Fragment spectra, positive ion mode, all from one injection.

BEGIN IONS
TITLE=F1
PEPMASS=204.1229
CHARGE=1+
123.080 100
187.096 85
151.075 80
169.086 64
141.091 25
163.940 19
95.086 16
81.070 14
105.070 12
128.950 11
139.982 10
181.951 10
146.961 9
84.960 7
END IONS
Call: Ion formula C9H18NO4+; adduct and structure open. It comes off at 2.0 min.
Fragment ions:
187.096 C9H15O4+ (loss of NH3)
169.086 C9H13O3+ (loss of H2O + NH3)
151.075 C9H11O2+ (loss of 2 H2O + NH3)
141.091 C8H13O2+ (loss of CH5NO2)
123.080 C8H11O+ (loss of CH7NO3)
105.070 C8H9+ (loss of CH9NO4)
95.086 C7H11+
81.070 C6H9+

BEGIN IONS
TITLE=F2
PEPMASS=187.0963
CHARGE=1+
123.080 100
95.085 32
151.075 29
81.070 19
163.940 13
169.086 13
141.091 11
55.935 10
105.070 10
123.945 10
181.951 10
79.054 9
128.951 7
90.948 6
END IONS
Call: C9H15O4+; most likely C9H14O4 as [M+H]+. No structure assigned. It comes off at 1.9 min.
Fragment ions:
169.086 C9H13O3+ (loss of H2O)
151.075 C9H11O2+ (loss of 2 H2O)
141.091 C8H13O2+ (loss of CH2O2)
123.080 C8H11O+ (loss of CH2O2 + H2O)
105.070 C8H9+ (loss of CH6O4)
95.085 C7H11+ (loss of C2H4O4)
81.070 C6H9+
79.054 C6H7+

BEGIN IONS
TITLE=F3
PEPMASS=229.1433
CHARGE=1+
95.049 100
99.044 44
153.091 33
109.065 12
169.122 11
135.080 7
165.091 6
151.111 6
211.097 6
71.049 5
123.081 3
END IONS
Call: C12H21O4+; most likely C12H20O4 as [M+H]+. No structure assigned. It comes off at 1.8 min.
Fragment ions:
169.122 C10H17O2+ (loss of C2H4O2)
165.091 C10H13O2+ (loss of C2H8O2)
153.091 C9H13O2+ (loss of C3H8O2)
151.111 C10H15O+ (loss of C2H6O3)
135.080 C9H11O+ (loss of C3H10O3)
109.065 C7H9O+
99.044 C5H7O2+
95.049 C6H7O+
71.049 C4H7O+

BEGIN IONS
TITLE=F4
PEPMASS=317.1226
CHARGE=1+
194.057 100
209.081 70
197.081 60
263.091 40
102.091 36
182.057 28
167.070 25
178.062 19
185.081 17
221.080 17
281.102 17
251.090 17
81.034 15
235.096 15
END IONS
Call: C14H21O8+; most likely C14H20O8 as [M+H]+. No structure assigned. It comes off at 2.1 min.
Fragment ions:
281.102 C14H17O6+ (loss of 2 H2O)
263.091 C14H15O5+ (loss of 3 H2O)
251.090 C13H15O5+ (loss of CH6O3)
235.096 C13H15O4+ (loss of CH6O4)
221.080 C12H13O4+ (loss of C2H8O4)
209.081 C11H13O4+
197.081 C10H13O4+
194.057 C10H10O4+•
185.081 C9H13O4+
182.057 C9H10O4+•
178.062 C10H10O3+•
167.070 C9H11O3+
81.034 C5H5O+

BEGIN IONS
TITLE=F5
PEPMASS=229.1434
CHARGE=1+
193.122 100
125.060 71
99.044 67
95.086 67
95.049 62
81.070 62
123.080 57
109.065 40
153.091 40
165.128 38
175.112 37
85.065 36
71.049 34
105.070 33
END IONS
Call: C12H21O4+; most likely C12H20O4 as [M+H]+. No structure assigned. It comes off at 2.3 min.
Fragment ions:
193.122 C12H17O2+ (loss of 2 H2O)
175.112 C12H15O+ (loss of 3 H2O)
165.128 C11H17O+ (loss of CH2O2 + H2O)
153.091 C9H13O2+ (loss of C3H8O2)
125.060 C7H9O2+
123.080 C8H11O+
109.065 C7H9O+
105.070 C8H9+
99.044 C5H7O2+
95.086 C7H11+
95.049 C6H7O+
85.065 C5H9O+
81.070 C6H9+
71.049 C4H7O+

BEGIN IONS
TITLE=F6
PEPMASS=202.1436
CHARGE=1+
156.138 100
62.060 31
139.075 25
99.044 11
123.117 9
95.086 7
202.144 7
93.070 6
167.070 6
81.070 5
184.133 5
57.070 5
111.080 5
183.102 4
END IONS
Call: Ion formula C10H20NO3+; adduct and structure open. It comes off at 1.6 min.
Fragment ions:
202.144 precursor
184.133 C10H18NO2+ (loss of H2O)
156.138 C9H18NO+ (loss of CH2O2)
139.075 C8H11O2+ (loss of C2H9NO)
123.117 C9H15+ (loss of CH5NO3)
111.080 C7H11O+ (loss of C3H9NO2)
99.044 C5H7O2+
95.086 C7H11+
93.070 C7H9+
81.070 C6H9+
62.060 C2H8NO+
57.070 C4H9+

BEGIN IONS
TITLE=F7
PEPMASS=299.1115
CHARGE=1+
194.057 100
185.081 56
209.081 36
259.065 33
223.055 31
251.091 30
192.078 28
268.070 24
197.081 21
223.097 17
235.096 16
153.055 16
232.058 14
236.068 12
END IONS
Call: Ion formula C14H19O7+; adduct and structure open. It comes off at 2.1 min.
Fragment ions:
251.091 C13H15O5+ (loss of CH4O2)
236.068 C12H12O5+•
235.096 C13H15O4+ (loss of CH2O2 + H2O)
232.058 C9H12O7+•
223.097 C12H15O4+ (loss of C2H4O3)
209.081 C11H13O4+ (loss of C3H6O3)
197.081 C10H13O4+
194.057 C10H10O4+•
192.078 C11H12O3+•
185.081 C9H13O4+
153.055 C8H9O3+

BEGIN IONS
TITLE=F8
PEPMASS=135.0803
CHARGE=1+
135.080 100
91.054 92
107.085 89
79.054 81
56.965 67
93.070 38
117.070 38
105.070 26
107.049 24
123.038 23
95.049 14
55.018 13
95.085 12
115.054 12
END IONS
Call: Ion formula C9H11O+; adduct and structure open. It comes off at 2.0 min.
Fragment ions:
135.080 precursor
117.070 C9H9+ (loss of H2O)
107.085 C8H11+ (loss of CO)
107.049 C7H7O+ (loss of C2H4)
105.070 C8H9+ (loss of CH2O)
95.049 C6H7O+ (loss of C3H4)
93.070 C7H9+ (loss of C2H2O)
91.054 C7H7+ (loss of C2H4O)
79.054 C6H7+ (loss of C3H4O)
55.018 C3H3O+ (loss of C6H8)

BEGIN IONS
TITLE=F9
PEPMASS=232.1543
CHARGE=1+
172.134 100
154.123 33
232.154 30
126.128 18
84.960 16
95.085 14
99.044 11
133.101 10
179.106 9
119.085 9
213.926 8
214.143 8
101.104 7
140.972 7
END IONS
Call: Ion formula C11H22NO4+; adduct and structure open. It comes off at 2.1 min.
Fragment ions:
232.154 precursor
214.143 C11H20NO3+ (loss of H2O)
179.106 C11H15O2+ (loss of 2 H2O + NH3)
172.134 C9H18NO2+ (loss of C2H4O2)
154.123 C9H16NO+ (loss of C2H6O3)
133.101 C10H13+ (loss of CH9NO4)
126.128 C8H16N+
119.085 C9H11+
99.044 C5H7O2+
95.085 C7H11+

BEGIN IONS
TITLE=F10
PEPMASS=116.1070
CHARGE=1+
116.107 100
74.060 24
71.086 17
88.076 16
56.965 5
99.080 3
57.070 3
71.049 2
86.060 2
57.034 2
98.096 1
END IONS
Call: Ion formula C6H14NO+; adduct and structure open. Class: Fatty Acyls. It comes off at 2.2 min.
Fragment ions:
116.107 precursor
99.080 C6H11O+ (loss of NH3)
88.076 C4H10NO+ (loss of C2H4)
86.060 C4H8NO+ (loss of C2H6)
74.060 C3H8NO+ (loss of C3H6)
71.086 C5H11+ (loss of CH3NO)
71.049 C4H7O+ (loss of C2H7N)
57.070 C4H9+ (loss of C2H5NO)
57.034 C3H5O+ (loss of C3H9N)

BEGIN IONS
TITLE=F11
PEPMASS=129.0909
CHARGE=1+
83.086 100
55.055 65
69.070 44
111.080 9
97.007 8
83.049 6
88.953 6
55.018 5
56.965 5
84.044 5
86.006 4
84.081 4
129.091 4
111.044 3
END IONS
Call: C7H13O2+; most likely C7H12O2 as [M+H]+. No structure assigned. Class: Lactones. It comes off at 1.8 min.
Fragment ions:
129.091 precursor
111.080 C7H11O+ (loss of H2O)
83.086 C6H11+ (loss of CH2O2)
83.049 C5H7O+ (loss of C2H6O)
69.070 C5H9+ (loss of C2H4O2)
55.055 C4H7+ (loss of C3H6O2)
55.018 C3H3O+ (loss of C4H10O)
Ranked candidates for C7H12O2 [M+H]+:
4% CCC1CCCC(=O)O1
4% 4-butan-2-yloxetan-2-one, CCC(C)C1CC(=O)O1
4% CC1CCC(=O)OC1C
88% something else

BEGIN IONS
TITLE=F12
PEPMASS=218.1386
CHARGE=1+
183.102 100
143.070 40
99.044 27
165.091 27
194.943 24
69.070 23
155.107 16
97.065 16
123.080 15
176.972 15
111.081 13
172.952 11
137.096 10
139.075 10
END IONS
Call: C10H20NO4+; most likely C10H16O4 as [M+NH4]+. No structure assigned. It comes off at 1.9 min.
Fragment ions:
183.102 C10H15O3+ (loss of H2O + NH3)
165.091 C10H13O2+ (loss of 2 H2O + NH3)
155.107 C9H15O2+ (loss of CH5NO2)
143.070 C7H11O3+ (loss of C3H9NO)
139.075 C8H11O2+ (loss of C2H9NO2)
137.096 C9H13O+ (loss of CH7NO3)
123.080 C8H11O+ (loss of C2H9NO3)
111.081 C7H11O+
99.044 C5H7O2+
97.065 C6H9O+
69.070 C5H9+

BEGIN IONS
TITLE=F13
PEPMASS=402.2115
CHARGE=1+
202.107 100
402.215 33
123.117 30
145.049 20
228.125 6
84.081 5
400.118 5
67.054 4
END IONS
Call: C19H32NO8+; most likely C19H31NO8 as [M+H]+. No structure assigned. Class: Carboxylic acids and derivatives. It comes off at 1.9 min.
Fragment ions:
402.215 precursor
202.107 C9H16NO4+
145.049 C6H9O4+
123.117 C9H15+
84.081 C5H10N+
67.054 C5H7+
Ranked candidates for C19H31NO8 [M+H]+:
22% CC1(C)CC(OC(=O)CCC(=O)O)CC(C)(C)N1CCOC(=O)CCC(=O)O (in silico)
78% something else

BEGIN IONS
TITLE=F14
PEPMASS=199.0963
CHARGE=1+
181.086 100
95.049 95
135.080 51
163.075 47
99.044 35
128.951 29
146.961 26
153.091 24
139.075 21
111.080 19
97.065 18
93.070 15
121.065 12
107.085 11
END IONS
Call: C10H15O4+; most likely C10H14O4 as [M+H]+. No structure assigned. It comes off at 1.9 min.
Fragment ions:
181.086 C10H13O3+ (loss of H2O)
163.075 C10H11O2+ (loss of 2 H2O)
153.091 C9H13O2+ (loss of CH2O2)
139.075 C8H11O2+ (loss of C2H4O2)
135.080 C9H11O+ (loss of CH2O2 + H2O)
121.065 C8H9O+ (loss of C2H6O3)
111.080 C7H11O+ (loss of C3H4O3)
107.085 C8H11+ (loss of C2H4O4)
99.044 C5H7O2+
97.065 C6H9O+
95.049 C6H7O+
93.070 C7H9+

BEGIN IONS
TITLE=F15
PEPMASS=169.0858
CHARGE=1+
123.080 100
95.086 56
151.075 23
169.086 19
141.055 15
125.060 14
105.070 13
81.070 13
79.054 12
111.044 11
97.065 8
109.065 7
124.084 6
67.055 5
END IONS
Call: Ion formula C9H13O3+; adduct and structure open. It comes off at 2.0 min.
Fragment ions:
169.086 precursor
151.075 C9H11O2+ (loss of H2O)
141.055 C7H9O3+ (loss of C2H4)
125.060 C7H9O2+ (loss of C2H4O)
123.080 C8H11O+ (loss of CH2O2)
111.044 C6H7O2+ (loss of C3H6O)
109.065 C7H9O+ (loss of C2H4O2)
105.070 C8H9+ (loss of CH2O2 + H2O)
97.065 C6H9O+ (loss of C3H4O2)
95.086 C7H11+ (loss of C2H2O3)
81.070 C6H9+ (loss of C3H4O3)
79.054 C6H7+ (loss of C3H6O3)
67.055 C5H7+

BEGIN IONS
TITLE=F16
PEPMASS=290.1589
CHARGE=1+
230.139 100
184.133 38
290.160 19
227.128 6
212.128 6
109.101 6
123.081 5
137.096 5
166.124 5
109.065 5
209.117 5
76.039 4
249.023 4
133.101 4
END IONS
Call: C13H24NO6+; most likely C13H23NO6 as [M+H]+. No structure assigned. Class: Carboxylic acids and derivatives. It comes off at 2.3 min.
Fragment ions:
290.160 precursor
230.139 C11H20NO4+ (loss of C2H4O2)
227.128 C12H19O4+ (loss of CH5NO2)
212.128 C11H18NO3+ (loss of C2H6O3)
209.117 C12H17O3+ (loss of CH7NO3)
184.133 C10H18NO2+
166.124 C10H16NO+
137.096 C9H13O+
133.101 C10H13+
123.081 C8H11O+
109.101 C8H13+
109.065 C7H9O+
76.039 C2H6NO2+

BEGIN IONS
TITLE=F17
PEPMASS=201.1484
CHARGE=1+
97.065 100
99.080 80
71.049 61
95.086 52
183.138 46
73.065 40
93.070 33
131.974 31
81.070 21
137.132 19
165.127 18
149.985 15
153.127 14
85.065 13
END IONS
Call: Ion formula C11H21O3+; adduct and structure open. It comes off at 2.1 min.
Fragment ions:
183.138 C11H19O2+ (loss of H2O)
165.127 C11H17O+ (loss of 2 H2O)
153.127 C10H17O+ (loss of CH4O2)
137.132 C10H17+ (loss of CH2O2 + H2O)
99.080 C6H11O+
97.065 C6H9O+
95.086 C7H11+
93.070 C7H9+
85.065 C5H9O+
81.070 C6H9+
73.065 C4H9O+
71.049 C4H7O+

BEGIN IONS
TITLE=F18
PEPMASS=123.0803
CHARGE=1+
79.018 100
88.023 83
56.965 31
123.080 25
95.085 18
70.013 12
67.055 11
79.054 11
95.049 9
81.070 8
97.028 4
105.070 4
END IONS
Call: C8H11O+; most likely C8H10O as [M+H]+. No structure assigned. It comes off at 2.0 min.
Fragment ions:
123.080 precursor
95.085 C7H11+ (loss of CO)
95.049 C6H7O+ (loss of C2H4)
81.070 C6H9+ (loss of C2H2O)
79.054 C6H7+ (loss of C2H4O)
79.018 C5H3O+ (loss of C3H8)
67.055 C5H7+ (loss of C3H4O)

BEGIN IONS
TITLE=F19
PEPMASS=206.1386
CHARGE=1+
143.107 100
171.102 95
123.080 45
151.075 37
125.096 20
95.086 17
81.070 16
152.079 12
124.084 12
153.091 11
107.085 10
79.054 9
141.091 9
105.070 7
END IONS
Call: C9H20NO4+; most likely C9H16O4 as [M+NH4]+. No structure assigned. It comes off at 2.0 min.
Fragment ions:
171.102 C9H15O3+ (loss of H2O + NH3)
153.091 C9H13O2+ (loss of 2 H2O + NH3)
143.107 C8H15O2+ (loss of CH5NO2)
141.091 C8H13O2+ (loss of CH7NO2)
125.096 C8H13O+ (loss of CH7NO3)
123.080 C8H11O+ (loss of CH9NO3)
107.085 C8H11+ (loss of CH9NO4)
105.070 C8H9+
95.086 C7H11+
81.070 C6H9+
79.054 C6H7+

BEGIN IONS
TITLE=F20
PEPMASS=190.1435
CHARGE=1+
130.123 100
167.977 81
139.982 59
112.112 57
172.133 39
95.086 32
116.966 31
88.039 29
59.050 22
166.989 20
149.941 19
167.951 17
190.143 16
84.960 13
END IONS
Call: C9H20NO3+; most likely C9H19NO3 as [M+H]+. No structure assigned. It comes off at 1.5 min.
Fragment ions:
190.143 precursor
172.133 C9H18NO2+ (loss of H2O)
130.123 C7H16NO+ (loss of C2H4O2)
112.112 C7H14N+ (loss of C2H6O3)
95.086 C7H11+ (loss of C2H9NO3)
88.039 C3H6NO2+
59.050 C3H7O+
Ranked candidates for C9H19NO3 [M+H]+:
13% CCCCCC(O)C(N)CC(=O)O (in silico)
87% something else

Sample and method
Mass spectrometer: Q Exactive
Study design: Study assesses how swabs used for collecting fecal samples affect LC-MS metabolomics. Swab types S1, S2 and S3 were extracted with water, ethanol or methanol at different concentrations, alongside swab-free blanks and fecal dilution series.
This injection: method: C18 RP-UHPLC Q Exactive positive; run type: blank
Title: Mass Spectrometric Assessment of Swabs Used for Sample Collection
